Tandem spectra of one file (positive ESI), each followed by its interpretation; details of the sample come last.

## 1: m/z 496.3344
60.079, Intensität 0.14 [C3H10N+]; 71.071, Intensität 0.10; 80.048, Intensität 0.06 [C5H6N+]; 86.097, Intensität 0.48 [C5H12N+]; 104.106, Intensität 1.00 [C5H14NO+]; 107.047, Intensität 0.04; 121.100, Intensität 0.23 [C9H13+]; 124.999, Intensität 0.37 [C2H6O4P+]; 138.048, Intensität 0.03; 139.086, Intensität 0.09; 140.085, Intensität 0.10; 147.082, Intensität 0.06; 157.096, Intensität 0.09; 167.074, Intensität 0.06; 184.073, Intensität 0.70; 184.113, Intensität 0.19 [C13H14N+]; 258.106, Intensität 0.08; 290.201, Intensität 0.12; 293.121, Intensität 0.04; 313.269, Intensität 0.07; 318.128, Intensität 0.14; 326.082, Intensität 0.05
What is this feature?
The ion is C24H51NO7P+. Likely class: Glycerophospholipids. (p = 1.00). Retention time: 26.5 min.

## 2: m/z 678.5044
55.054, Intensität 0.17 [C4H7+]; 57.069, Intensität 1.00 [C4H9+]; 69.066, Intensität 0.14; 71.050, Intensität 0.14 [C4H7O+]; 81.070, Intensität 0.33 [C6H9+]; 83.085, Intensität 0.25 [C6H11+]; 85.102, Intensität 0.16 [C6H13+]; 95.084, Intensität 0.50 [C7H11+]; 97.101, Intensität 0.29 [C7H13+]; 109.097, Intensität 0.14; 111.113, Intensität 0.06; 123.115, Intensität 0.29; 137.134, Intensität 0.11 [C10H17+]; 151.146, Intensität 0.12; 225.217, Intensität 0.06; 239.226, Intensität 0.10; 254.244, Intensität 0.12; 263.162, Intensität 0.12 [C16H23O3+]; 268.251, Intensität 0.09; 282.277, Intensität 0.07 [C18H36NO+]; 299.221, Intensität 0.16 [C17H31O4+]; 537.495, Intensität 0.19
Identity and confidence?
Tentative composition C36H73NO8P+. Likely class: Glycerophospholipids. (p = 0.75). Retention time: 29.1 min.

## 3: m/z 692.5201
55.055, Intensität 0.43 [C4H7+]; 57.070, Intensität 1.00 [C4H9+]; 67.053, Intensität 0.12 [C5H7+]; 69.066, Intensität 0.11; 71.085, Intensität 0.17 [C5H11+]; 81.066, Intensität 0.26; 83.086, Intensität 0.25 [C6H11+]; 85.102, Intensität 0.21 [C6H13+]; 95.085, Intensität 0.45 [C7H11+]; 97.103, Intensität 0.07 [C7H13+]; 109.082, Intensität 0.07; 123.113, Intensität 0.04; 125.133, Intensität 0.24 [C9H17+]; 207.216, Intensität 0.05; 268.257, Intensität 0.21; 273.189, Intensität 0.10; 299.250, Intensität 0.15; 340.137, Intensität 0.08; 464.731, Intensität 0.09; 468.947, Intensität 0.08; 551.491, Intensität 0.21; 592.287, Intensität 0.16
What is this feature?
The ion is C37H75NO8P+. Likely class: Glycerophospholipids. (p = 1.00). Retention time: 26.5 min.

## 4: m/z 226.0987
55.053, Intensität 0.15 [C4H7+]; 107.047, Intensität 0.67; 113.945, Intensität 0.02; 120.056, Intensität 1.00 [C6H6N3+]; 183.089, Intensität 0.04; 226.097, Intensität 0.59 [precursor]
What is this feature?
Best structure, with high confidence: Drometrizole, Cc1ccc(O)c(-n2nc3ccccc3n2)c1 (C13H11N3O, [M+H]+). (p = 0.95). Retention time: 27.1 min.
Chance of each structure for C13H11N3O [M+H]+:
- 95% Drometrizole, Cc1ccc(O)c(-n2nc3ccccc3n2)c1
- 5% other

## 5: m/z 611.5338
55.052, Intensität 0.16 [C4H7+]; 57.071, Intensität 0.36 [C4H9+]; 115.085, Intensität 1.00 [C5H11N2O+]; 116.067, Intensität 0.15; 351.296, Intensität 0.36 [C21H39N2O2+]; 352.272, Intensität 0.22; 582.255, Intensität 0.02
Annotation?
C36H71N2O5+; most likely C36H70N2O5 as [M+H]+. No structure assigned. Likely class: Carboxylic acids and derivatives. (p = 0.93). Retention time: 30.1 min.
Chance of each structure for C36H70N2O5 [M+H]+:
- 13% CCCCCCCCCCCCCC(CC(=O)NC(CCCN)C(=O)O)OC(=O)CCCCCCCCCCCC(C)C (in silico)
- 4% CCCCCCCCCCCCCCC(=O)OC(CCCCCCCCCCCCC)CC(=O)NC(CCCN)C(=O)O (in silico)
- 4% CC(C)CCCCCCCCCCCC(=O)OC(CCCCCCCCCCC(C)C)CC(=O)NC(CCCN)C(=O)O (in silico)
- 79% other

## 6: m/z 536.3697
60.081, Intensität 0.04 [C3H10N+]; 86.094, Intensität 0.13; 88.089, Intensität 0.02; 104.105, Intensität 0.41; 124.998, Intensität 0.19 [C2H6O4P+]; 184.072, Intensität 1.00 [C5H15NO4P+]; 518.368, Intensität 0.05
Identity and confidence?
C27H55NO7P+; most likely C27H54NO7P as [M+H]+. No structure assigned. Likely class: Glycerophospholipids. (p = 0.98). Retention time: 27.2 min.
Chance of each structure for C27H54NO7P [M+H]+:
- 13% CCCCCCC1CC1CCCCCCCCCC(=O)OCC(O)COP(=O)([O-])OCC[N+](C)(C)C
- 87% other

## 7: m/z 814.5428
55.054, Intensität 0.12 [C4H7+]; 57.069, Intensität 0.47 [C4H9+]; 69.071, Intensität 0.51 [C5H9+]; 69.880, Intensität 0.11; 71.086, Intensität 0.49 [C5H11+]; 81.067, Intensität 0.42; 83.092, Intensität 0.19; 85.101, Intensität 0.85 [C6H13+]; 95.084, Intensität 0.50 [C7H11+]; 97.098, Intensität 0.55; 111.122, Intensität 0.14; 123.114, Intensität 0.18; 124.940, Intensität 0.06; 184.074, Intensität 0.16; 202.971, Intensität 0.05 [C6H4O6P+]; 271.856, Intensität 0.06; 313.280, Intensität 0.17; 537.482, Intensität 1.00; 539.523, Intensität 0.04; 539.954, Intensität 0.06
What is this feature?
[M+NH4]+ of PI 31:0, C40H77O13P (rule-based lipid annotation). Retention time: 34.0 min.

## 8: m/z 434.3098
57.034, Intensität 1.00 [C3H5O+]; 57.068, Intensität 0.50 [C4H9+]; 95.095, Intensität 0.04; 113.104, Intensität 0.16; 120.085, Intensität 0.04; 141.091, Intensität 0.64 [C8H13O2+]; 142.100, Intensität 0.19; 171.136, Intensität 0.58; 171.970, Intensität 0.03; 184.889, Intensität 0.05; 185.120, Intensität 0.17
What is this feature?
C22H44NO7+; most likely C22H40O7 as [M+NH4]+. No structure assigned. (p = 0.96). Retention time: 27.3 min.

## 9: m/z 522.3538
55.058, Intensität 0.13; 60.075, Intensität 0.03; 71.083, Intensität 0.04; 86.095, Intensität 0.08 [C5H12N+]; 98.985, Intensität 0.11 [H4O4P+]; 104.105, Intensität 0.43; 109.102, Intensität 0.02; 122.060, Intensität 0.10 [C7H8NO+]; 124.995, Intensität 0.06; 139.105, Intensität 0.06; 150.051, Intensität 0.03; 160.040, Intensität 0.12 [C9H6NO2+]; 163.014, Intensität 0.02; 169.152, Intensität 0.04; 184.072, Intensität 1.00 [C5H15NO4P+]; 203.175, Intensität 0.12; 239.207, Intensität 0.03; 339.316, Intensität 0.09
Which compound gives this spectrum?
The ion is C26H53NO7P+. Likely class: Glycerophospholipids. (p = 1.00). Retention time: 26.6 min.

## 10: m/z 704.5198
56.059, Intensität 0.12; 67.060, Intensität 0.08; 71.085, Intensität 0.26 [C5H11+]; 81.069, Intensität 0.04 [C6H9+]; 83.083, Intensität 0.35; 85.100, Intensität 0.24 [C6H13+]; 95.085, Intensität 1.00 [C7H11+]; 97.060, Intensität 0.17; 97.100, Intensität 0.22 [C7H13+]; 107.085, Intensität 0.04 [C8H11+]; 111.079, Intensität 0.17 [C7H11O+]; 121.097, Intensität 0.23; 163.144, Intensität 0.22; 167.161, Intensität 0.06; 325.294, Intensität 0.12; 339.291, Intensität 0.06 [C21H39O3+]; 429.951, Intensität 0.03; 465.281, Intensität 0.13; 465.314, Intensität 0.09; 563.500, Intensität 0.05 [C36H67O4+]
Which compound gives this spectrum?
C38H75NO8P+; most likely C38H74NO8P as [M+H]+. No structure assigned. Likely class: Glycerophospholipids. (p = 0.99). Retention time: 26.9 min.

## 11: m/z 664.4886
57.071, Intensität 1.00 [C4H9+]; 67.054, Intensität 0.41 [C5H7+]; 69.071, Intensität 0.33 [C5H9+]; 71.084, Intensität 0.44 [C5H11+]; 81.069, Intensität 0.54 [C6H9+]; 83.084, Intensität 0.36 [C6H11+]; 85.102, Intensität 0.13 [C6H13+]; 94.978, Intensität 0.03; 95.087, Intensität 0.41 [C7H11+]; 109.101, Intensität 0.93 [C8H13+]; 327.066, Intensität 0.10; 496.938, Intensität 0.06; 523.473, Intensität 0.09 [C33H63O4+]; 524.459, Intensität 0.02
Which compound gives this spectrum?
The ion is C35H71NO8P+. Likely class: Glycerophospholipids. (p = 0.99). Retention time: 33.8 min.

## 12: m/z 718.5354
55.053, Intensität 0.18 [C4H7+]; 57.071, Intensität 0.23 [C4H9+]; 67.053, Intensität 0.24 [C5H7+]; 69.068, Intensität 0.14 [C5H9+]; 71.084, Intensität 1.00 [C5H11+]; 81.071, Intensität 0.21 [C6H9+]; 83.084, Intensität 0.38 [C6H11+]; 85.100, Intensität 0.14 [C6H13+]; 93.071, Intensität 0.21 [C7H9+]; 95.084, Intensität 0.58 [C7H11+]; 97.101, Intensität 0.37 [C7H13+]; 98.096, Intensität 0.06 [C6H12N+]; 107.083, Intensität 0.07; 109.097, Intensität 0.27; 121.099, Intensität 0.07; 125.122, Intensität 0.05; 135.113, Intensität 0.27; 149.133, Intensität 0.11 [C11H17+]; 251.236, Intensität 0.06 [C17H31O+]; 296.290, Intensität 0.17; 455.077, Intensität 0.05; 577.534, Intensität 0.11 [C34H74O4P+]
Annotation?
The ion is C39H77NO8P+. Likely class: Glycerophospholipids. (p = 0.99). Retention time: 33.8 min.

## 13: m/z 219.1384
55.017, Intensität 0.08 [C3H3O+]; 57.067, Intensität 0.04; 92.060, Intensität 0.14; 96.971, Intensität 0.08; 105.070, Intensität 0.11 [C8H9+]; 107.087, Intensität 0.15 [C8H11+]; 109.064, Intensität 0.03 [C7H9O+]; 117.062, Intensität 0.04; 119.075, Intensität 0.04; 121.065, Intensität 0.18 [C8H9O+ (loss of C6H10O)]; 131.079, Intensität 0.07; 149.097, Intensität 0.18 [C10H13O+ (loss of C4H6O)]; 163.074, Intensität 0.32 [C10H11O2+ (loss of C4H8)]; 173.128, Intensität 0.16; 191.134, Intensität 0.02; 204.121, Intensität 0.07; 219.139, Intensität 1.00 [precursor]
Which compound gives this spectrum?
The ion is C14H19O2+. (p = 0.97). Retention time: 26.4 min.

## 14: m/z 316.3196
62.061, Intensität 0.03 [C2H8NO+]; 71.086, Intensität 0.22 [C5H11+]; 83.084, Intensität 0.08 [C6H11+]; 85.098, Intensität 0.16; 86.058, Intensität 0.07 [C4H8NO+]; 88.076, Intensität 0.12 [C4H10NO+]; 106.092, Intensität 0.06; 298.309, Intensität 0.05 [C19H40NO+ (loss of H2O)]; 316.318, Intensität 1.00 [precursor]
What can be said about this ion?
The ion is C19H42NO2+. (p = 0.98). Retention time: 27.8 min.
Chance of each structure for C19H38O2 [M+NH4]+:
- 30% FA 19:0, CCCCCCCCCCCCCCCCCCC(=O)O
- 70% other

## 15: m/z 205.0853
57.069, Intensität 0.07 [C4H9+]; 65.040, Intensität 0.04; 81.065, Intensität 0.10; 95.080, Intensität 0.08; 107.086, Intensität 0.07 [C8H11+ (loss of C4H2O3)]; 109.103, Intensität 0.04; 120.047, Intensität 0.02; 121.029, Intensität 0.14 [C7H5O2+ (loss of C5H8O)]; 121.102, Intensität 0.22 [C9H13+ (loss of C3O3)]; 123.111, Intensität 0.08; 149.022, Intensität 1.00 [C8H5O3+ (loss of C4H8)]; 149.128, Intensität 0.08; 150.028, Intensität 0.08
Annotation?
The ion is C12H13O3+. (p = 0.99). Retention time: 27.3 min.
Chance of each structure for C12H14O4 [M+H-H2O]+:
- 39% Monobutyl phthalate, CCCCOC(=O)c1ccccc1C(=O)O
- 61% other

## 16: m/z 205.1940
55.055, Intensität 0.03; 57.068, Intensität 0.28 [C4H9+]; 69.066, Intensität 0.14; 77.041, Intensität 0.08; 79.055, Intensität 0.11 [C6H7+]; 93.066, Intensität 0.02; 94.076, Intensität 0.11; 107.083, Intensität 0.07; 109.102, Intensität 0.10 [C8H13+ (loss of C7H12)]; 110.107, Intensität 0.08; 123.115, Intensität 1.00 [C9H15+ (loss of C6H10)]; 134.838, Intensität 0.03; 135.116, Intensität 0.66 [C10H15+ (loss of C5H10)]; 146.098, Intensität 0.03; 149.130, Intensität 0.23; 190.112, Intensität 0.07
Identity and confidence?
The ion is C15H25+. (p = 1.00). Retention time: 26.5 min.

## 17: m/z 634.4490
57.071, Intensität 0.11 [C4H9+]; 71.085, Intensität 0.52 [C5H11+]; 89.061, Intensität 1.00 [C4H9O2+]; 89.924, Intensität 0.03; 90.956, Intensität 0.04; 105.072, Intensität 0.05; 110.998, Intensität 0.04; 121.058, Intensität 0.04; 133.087, Intensität 0.36 [C6H13O3+]; 164.096, Intensität 0.03; 165.091, Intensität 0.14 [C10H13O2+]; 177.107, Intensität 0.04; 189.825, Intensität 0.06; 193.156, Intensität 0.03; 244.095, Intensität 0.04; 247.203, Intensität 0.12 [C17H27O+]; 289.248, Intensität 0.05
Identity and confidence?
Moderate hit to Nonoxynol-9, CCCCCCCCCc1ccc(OCCOCCOCCOCCOCCOCCOCCOCCOCCO)cc1; C33H60O10 as [M+NH4]+. The formula is firmer than the structure. (Benzenoids > Phenol ethers). Retention time: 27.4 min.

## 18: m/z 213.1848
55.053, Intensität 0.67 [C4H7+]; 57.070, Intensität 0.07 [C4H9+]; 67.054, Intensität 0.05 [C5H7+]; 69.069, Intensität 1.00 [C5H9+]; 70.010, Intensität 0.03; 73.061, Intensität 0.10; 81.068, Intensität 0.28 [C6H9+]; 83.085, Intensität 0.27 [C6H11+]; 85.102, Intensität 0.14 [C6H13+]; 95.087, Intensität 0.05; 97.105, Intensität 0.14; 107.086, Intensität 0.06 [C8H11+]; 109.101, Intensität 0.18 [C8H13+]; 111.079, Intensität 0.13 [C7H11O+]; 121.101, Intensität 0.10; 123.112, Intensität 0.07; 139.113, Intensität 0.06 [C9H15O+ (loss of C4H10O)]; 149.140, Intensität 0.07; 177.966, Intensität 0.04
What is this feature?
The ion is C13H25O2+. (p = 0.99). Retention time: 25.5 min.

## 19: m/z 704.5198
55.015, Intensität 0.09; 55.055, Intensität 0.16 [C4H7+]; 57.069, Intensität 0.33 [C4H9+]; 67.051, Intensität 0.11; 69.068, Intensität 0.23; 71.086, Intensität 1.00 [C5H11+]; 81.068, Intensität 0.14 [C6H9+]; 83.086, Intensität 0.32 [C6H11+]; 85.103, Intensität 0.28 [C6H13+]; 93.070, Intensität 0.26 [C7H9+]; 95.084, Intensität 0.37 [C7H11+]; 97.102, Intensität 0.45 [C7H13+]; 107.083, Intensität 0.11; 109.099, Intensität 0.30; 115.025, Intensität 0.10; 123.115, Intensität 0.13 [C9H15+]; 135.112, Intensität 0.21; 153.124, Intensität 0.12; 296.295, Intensität 0.12 [C19H38NO+]; 308.288, Intensität 0.23; 359.270, Intensität 0.08; 563.489, Intensität 0.13
Best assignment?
The ion is C38H75NO8P+. Likely class: Glycerophospholipids. (p = 1.00). Retention time: 28.9 min.

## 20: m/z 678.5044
57.071, Intensität 0.65 [C4H9+]; 69.073, Intensität 0.16; 71.086, Intensität 0.36 [C5H11+]; 81.071, Intensität 0.45 [C6H9+]; 83.083, Intensität 0.13; 85.101, Intensität 0.16 [C6H13+]; 95.085, Intensität 1.00 [C7H11+]; 97.091, Intensität 0.04; 109.101, Intensität 0.13 [C8H13+]; 111.113, Intensität 0.16; 124.153, Intensität 0.03; 145.116, Intensität 0.10; 225.218, Intensität 0.05; 239.235, Intensität 0.06 [C16H31O+]; 268.269, Intensität 0.09; 296.914, Intensität 0.03; 311.258, Intensität 0.02; 313.272, Intensität 0.17 [C19H37O3+]; 536.488, Intensität 0.05; 537.496, Intensität 0.36; 539.169, Intensität 0.02
Identity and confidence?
The ion is C36H73NO8P+. Likely class: Glycerophospholipids. (p = 0.99). Retention time: 33.9 min.

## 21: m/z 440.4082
57.069, Intensität 0.17 [C4H9+]; 62.056, Intensität 0.12; 81.068, Intensität 0.02; 83.080, Intensität 0.06; 84.080, Intensität 0.15 [C5H10N+]; 102.090, Intensität 0.14 [C5H12NO+]; 102.118, Intensität 0.07; 123.119, Intensität 0.09; 190.118, Intensität 0.09; 283.262, Intensität 1.00 [C18H35O2+]; 300.278, Intensität 0.30; 301.173, Intensität 0.05; 340.320, Intensität 0.65 [C21H42NO2+]; 341.227, Intensität 0.06; 364.287, Intensität 0.08; 440.403, Intensität 0.08
What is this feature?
C27H54NO3+; most likely C27H53NO3 as [M+H]+. No structure assigned. (p = 0.94). Retention time: 31.1 min.
Chance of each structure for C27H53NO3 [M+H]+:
- 20% CCCCCCCCCCCCCCCC(=O)OCCN1C(C)(C)CC(O)CC1(C)C (in silico)
- 80% other

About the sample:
Source: Streptomyces sp.
MS platform: 6530A Q-TOF LC/MS
Study design: Extracts of environmental Streptomyces and Nocardia actinobacterial isolates from Mexico were profiled by LC-MS/MS for natural products discovery. The design is a survey of isolates without treatment groups.
Data set: Mexican Actinobacterial Isolates
Keywords: Streptomyces, Nocardia, Natural products
